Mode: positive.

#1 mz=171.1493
(81.071 : 3)
(83.050 : 3)
(83.086 : 16) (C6H11+ loss of C3H8N2O)
(87.056 : 2)
(89.071 : 79) (C3H9N2O+ loss of C6H10)
(93.071 : 2)
(95.087 : 3)
(97.103 : 6)
(111.044 : 12)
(111.082 : 5)
(139.039 : 18)
(171.149 : 100) (precursor)
C9H19N2O+; most likely C9H18N2O as [M+H]+. No structure assigned. Estimated probability 0.90. Retention time: 3 s.
Candidates for C9H18N2O [M+H]+, with the chance of each: 3-Cyclohexyl-1,1-dimethylurea, CN(C)C(=O)NC1CCCCC1: 25%; 1-Cyclohexyl-3-ethylurea, CCNC(=O)NC1CCCCC1: 5%; none of these: 70%

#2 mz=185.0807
(81.071 : 5) (C6H9+ loss of C3H4O4)
(83.086 : 9) (C6H11+ loss of C3H2O4)
(88.022 : 11)
(97.066 : 5)
(97.103 : 6)
(107.087 : 4)
(110.037 : 6)
(125.060 : 45) (C7H9O2+ loss of C2H4O2)
(139.040 : 3)
(153.055 : 100) (C8H9O3+ loss of CH4O)
(154.063 : 29) (C8H10O3+•)
(155.036 : 5)
(157.050 : 3)
(167.108 : 3)
(170.057 : 46) (C8H10O4+•)
(185.081 : 39) (precursor)
C9H13O4+; most likely C9H12O4 as [M+H]+. No structure assigned. Likely class: Phenols. Estimated probability 0.99. Retention time: 3 s.

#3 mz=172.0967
(81.070 : 23) (C6H9+ loss of C2H5NO3)
(82.066 : 15) (C5H8N+ loss of C3H6O3)
(83.050 : 36) (C5H7O+ loss of C3H7NO2)
(84.081 : 14) (C5H10N+ loss of C3H4O3)
(85.029 : 11) (C4H5O2+ loss of C4H9NO)
(85.065 : 19) (C5H9O+ loss of C3H5NO2)
(87.045 : 14) (C4H7O2+ loss of C4H7NO)
(89.072 : 12)
(95.050 : 27) (C6H7O+ loss of C2H7NO2)
(97.065 : 12) (C6H9O+ loss of C2H5NO2)
(98.061 : 15) (C5H8NO+ loss of C3H6O2)
(99.044 : 44) (C5H7O2+ loss of C3H7NO)
(99.081 : 15) (C6H11O+ loss of C2H3NO2)
(100.076 : 20) (C5H10NO+ loss of C3H4O2)
(100.112 : 18) (C6H14N+ loss of C2O3)
(109.065 : 27) (C7H9O+ loss of CH5NO2)
(111.044 : 19) (C6H7O2+ loss of C2H7NO)
(111.081 : 21) (C7H11O+ loss of CH3NO2)
(112.076 : 87) (C6H10NO+ loss of C2H4O2)
(113.060 : 23) (C6H9O2+ loss of C2H5NO)
(114.092 : 42) (C6H12NO+ loss of C2H2O2)
(125.060 : 13) (C7H9O2+ loss of CH5NO)
(126.055 : 25) (C6H8NO2+ loss of C2H6O)
(127.039 : 12) (C6H7O3+ loss of C2H7N)
(127.076 : 27) (C7H11O2+ loss of CH3NO)
(128.071 : 13) (C6H10NO2+ loss of C2H4O)
(128.107 : 37) (C7H14NO+ loss of CO2)
(130.086 : 12) (C6H12NO2+ loss of C2H2O)
(137.060 : 18) (C8H9O2+ loss of H2O + NH3)
(144.102 : 20) (C7H14NO2+ loss of CO)
(147.033 : 15)
(148.977 : 21)
(149.940 : 18)
(154.086 : 100) (C8H12NO2+ loss of H2O)
(155.070 : 19) (C8H11O3+ loss of NH3)
(172.099 : 49) (precursor)
The ion is C8H14NO3+. Estimated probability 0.99. Retention time: 32 s.

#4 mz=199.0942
(81.071 : 33)
(83.050 : 24) (C5H7O+ loss of C5H8O3)
(85.029 : 31) (C4H5O2+ loss of C6H10O2)
(87.045 : 27) (C4H7O2+ loss of C6H8O2)
(93.070 : 32) (C7H9+ loss of C3H6O4)
(95.050 : 67) (C6H7O+ loss of C4H8O3)
(95.086 : 20) (C7H11+ loss of C3H4O4)
(97.065 : 50) (C6H9O+ loss of C4H6O3)
(98.061 : 21)
(99.045 : 36) (C5H7O2+ loss of C5H8O2)
(100.076 : 23)
(109.065 : 34) (C7H9O+ loss of C3H6O3)
(111.046 : 26)
(111.081 : 21) (C7H11O+ loss of C3H4O3)
(121.065 : 21) (C8H9O+ loss of C2H6O3)
(121.101 : 29) (C9H13+ loss of CH2O4)
(123.044 : 23) (C7H7O2+ loss of C3H8O2)
(125.061 : 22)
(126.093 : 20)
(135.081 : 21) (C9H11O+ loss of CH2O2 + H2O)
(137.060 : 53) (C8H9O2+ loss of C2H6O2)
(139.040 : 30) (C7H7O3+ loss of C3H8O)
(139.076 : 25) (C8H11O2+ loss of C2H4O2)
(141.056 : 28) (C7H9O3+ loss of C3H6O)
(153.057 : 39)
(154.086 : 39)
(155.072 : 40)
(169.049 : 23) (C8H9O4+ loss of C2H6)
(173.014 : 33)
(181.013 : 21)
(181.052 : 19)
(181.087 : 22) (C10H13O3+ loss of H2O)
(182.084 : 40)
(182.120 : 21)
(191.023 : 31)
(199.097 : 100) (precursor)
The ion is C10H15O4+. Estimated probability 0.92. Retention time: 32 s.

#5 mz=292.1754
(101.060 : 3)
(111.044 : 11) (C6H7O2+ loss of C7H19NO4)
(120.102 : 4)
(129.055 : 3)
(155.070 : 12) (C8H11O3+ loss of C5H15NO3)
(173.081 : 100) (C8H13O4+ loss of C5H13NO2)
(174.084 : 11)
(247.048 : 3)
(292.175 : 38) (precursor)
The ion is C13H26NO6+. Estimated probability 0.99. Retention time: 33 s.

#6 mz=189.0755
(81.070 : 5) (C6H9+ loss of C2H4O5)
(85.029 : 5) (C4H5O2+ loss of C4H8O3)
(86.061 : 5)
(87.045 : 100) (C4H7O2+ loss of C4H6O3)
(88.048 : 4)
(89.060 : 4) (C4H9O2+ loss of C4H4O3)
(99.044 : 11) (C5H7O2+ loss of C3H6O3)
(101.060 : 3)
(103.039 : 4) (C4H7O3+ loss of C4H6O2)
(105.963 : 6)
(115.039 : 61) (C5H7O3+ loss of C3H6O2)
(116.043 : 4)
(125.060 : 8) (C7H9O2+ loss of CH2O2 + H2O)
(129.055 : 3)
(133.050 : 5) (C5H9O4+ loss of C3H4O)
(143.070 : 6) (C7H11O3+ loss of CH2O2)
(144.102 : 5)
(154.086 : 10)
(163.096 : 3)
(167.977 : 4)
(171.065 : 6) (C8H11O4+ loss of H2O)
(172.097 : 10)
(189.076 : 29) (precursor)
The ion is C8H13O5+. Estimated probability 0.99. Retention time: 36 s.

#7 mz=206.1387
(76.076 : 100) (C3H10NO+ loss of C6H10O3)
(77.080 : 3)
(81.070 : 3)
(84.045 : 3) (C4H6NO+ loss of C5H14O3)
(85.065 : 6) (C5H9O+ loss of C4H11NO3)
(86.061 : 4) (C4H8NO+ loss of C5H12O3)
(87.045 : 8)
(95.050 : 8) (C6H7O+ loss of C3H13NO3)
(102.055 : 33) (C4H8NO2+ loss of C5H12O2)
(103.039 : 3)
(103.076 : 7) (C5H11O2+ loss of C4H9NO2)
(113.060 : 5) (C6H9O2+ loss of C3H11NO2)
(115.039 : 3)
(125.060 : 8)
(143.070 : 3)
(146.060 : 3)
(153.055 : 4)
(170.118 : 21) (C9H16NO2+ loss of 2 H2O)
(171.065 : 14)
(188.128 : 44) (C9H18NO3+ loss of H2O)
(189.076 : 4)
(189.131 : 5)
(206.138 : 84) (precursor)
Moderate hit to Dexpanthenol, CC(C)(CO)C(O)C(=O)NCCCO; C9H19NO4 as [M+H]+. The formula is firmer than the structure. Compound class: Lipids and lipid-like molecules > Fatty Acyls. Retention time: 38 s.

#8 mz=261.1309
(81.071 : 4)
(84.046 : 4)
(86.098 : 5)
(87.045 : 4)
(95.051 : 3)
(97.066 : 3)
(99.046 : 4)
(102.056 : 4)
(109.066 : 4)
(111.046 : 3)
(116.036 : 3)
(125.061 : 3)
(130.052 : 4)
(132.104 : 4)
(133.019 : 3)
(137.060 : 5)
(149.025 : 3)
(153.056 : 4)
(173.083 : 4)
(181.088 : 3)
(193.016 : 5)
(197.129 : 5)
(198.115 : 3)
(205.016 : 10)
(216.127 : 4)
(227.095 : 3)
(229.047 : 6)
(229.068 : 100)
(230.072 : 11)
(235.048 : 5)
Unknown. Retention time: 42 s.

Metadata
Organism: Homo sapiens
Instrument: Q Exactive
Preparation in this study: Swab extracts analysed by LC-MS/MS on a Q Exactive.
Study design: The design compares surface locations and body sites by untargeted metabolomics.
Area: right
Material: skin swab
Project: MS Human habitat Group 3
